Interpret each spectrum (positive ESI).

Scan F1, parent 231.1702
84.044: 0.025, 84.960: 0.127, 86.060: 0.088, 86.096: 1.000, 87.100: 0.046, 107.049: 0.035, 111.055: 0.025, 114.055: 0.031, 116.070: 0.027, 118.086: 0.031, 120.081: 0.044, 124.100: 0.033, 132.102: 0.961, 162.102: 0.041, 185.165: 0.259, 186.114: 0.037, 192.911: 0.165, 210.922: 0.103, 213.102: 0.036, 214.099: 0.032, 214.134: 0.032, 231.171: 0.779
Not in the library, but it fragments like Gly-Leu (CC(C)CC(NC(=O)CN)C(=O)O) offset by +42.0470 = +C3H6. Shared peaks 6, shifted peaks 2. Ion C11H23N2O3+, neutral C11H22N2O3. Treat the relationship as a lead only. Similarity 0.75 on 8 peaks. Elutes at 1.0 min.

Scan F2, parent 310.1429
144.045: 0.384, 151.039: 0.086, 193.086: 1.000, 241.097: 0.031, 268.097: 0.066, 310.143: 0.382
Main product ions: 193.086 C11H13O3+, 151.039 C8H7O3+, 144.045 C9H6NO+. C19H20NO3+; most likely C19H19NO3 as [M+H]+. No structure assigned. Elutes at 3.6 min.
Chance of each structure for C19H19NO3 [M+H]+: 0.13 CCCc1cc(-c2oncc2-c2ccccc2)c(O)cc1OC; 0.87 something else

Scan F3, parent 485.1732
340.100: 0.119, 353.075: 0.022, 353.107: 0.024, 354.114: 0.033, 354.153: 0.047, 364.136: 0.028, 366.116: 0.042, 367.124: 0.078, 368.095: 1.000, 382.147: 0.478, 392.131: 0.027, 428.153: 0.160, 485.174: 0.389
C25H29N2O6S+; most likely C25H28N2O6S as [M+H]+. No structure assigned. Elutes at 4.8 min.

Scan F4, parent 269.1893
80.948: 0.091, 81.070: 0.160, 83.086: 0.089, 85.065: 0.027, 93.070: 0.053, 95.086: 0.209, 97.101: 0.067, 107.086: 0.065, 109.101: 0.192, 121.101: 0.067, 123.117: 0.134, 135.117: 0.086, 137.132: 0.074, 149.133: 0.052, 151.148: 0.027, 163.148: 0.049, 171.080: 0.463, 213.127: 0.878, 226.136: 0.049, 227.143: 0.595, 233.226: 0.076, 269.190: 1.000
Ion formula C19H25O+; adduct and structure open. Elutes at 5.7 min.
Chance of each structure for C19H24O [M+H]+: 0.10 CC1CCCC2(C)C1=CC(=O)c1cc(C(C)C)ccc12; 0.90 something else

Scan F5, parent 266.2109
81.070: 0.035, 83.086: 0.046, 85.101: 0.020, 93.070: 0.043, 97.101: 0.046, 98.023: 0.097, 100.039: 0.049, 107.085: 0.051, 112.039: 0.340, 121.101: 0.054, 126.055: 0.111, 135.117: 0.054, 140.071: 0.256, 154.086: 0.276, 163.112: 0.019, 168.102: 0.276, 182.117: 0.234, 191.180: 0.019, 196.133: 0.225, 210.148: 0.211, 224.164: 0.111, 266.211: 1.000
Peaks explained: 168.102 C9H14NO2+, 112.039 C5H6NO2+. Ion formula C16H28NO2+; adduct and structure open. Elutes at 5.9 min.

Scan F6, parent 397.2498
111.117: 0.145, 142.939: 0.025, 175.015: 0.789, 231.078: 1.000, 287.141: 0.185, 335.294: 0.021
Ion formula C24H38KO2+; adduct and structure open. This ion alone may not settle the call. Elutes at 6.1 min.

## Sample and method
Sample origin: Homo sapiens
MS platform: Q Exactive
Clinical group: no disease reported
Material: tooth powder
Method: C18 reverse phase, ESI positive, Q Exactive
Extract: methanol-water (1:1)
Title: phase2 1000 teeth
Repository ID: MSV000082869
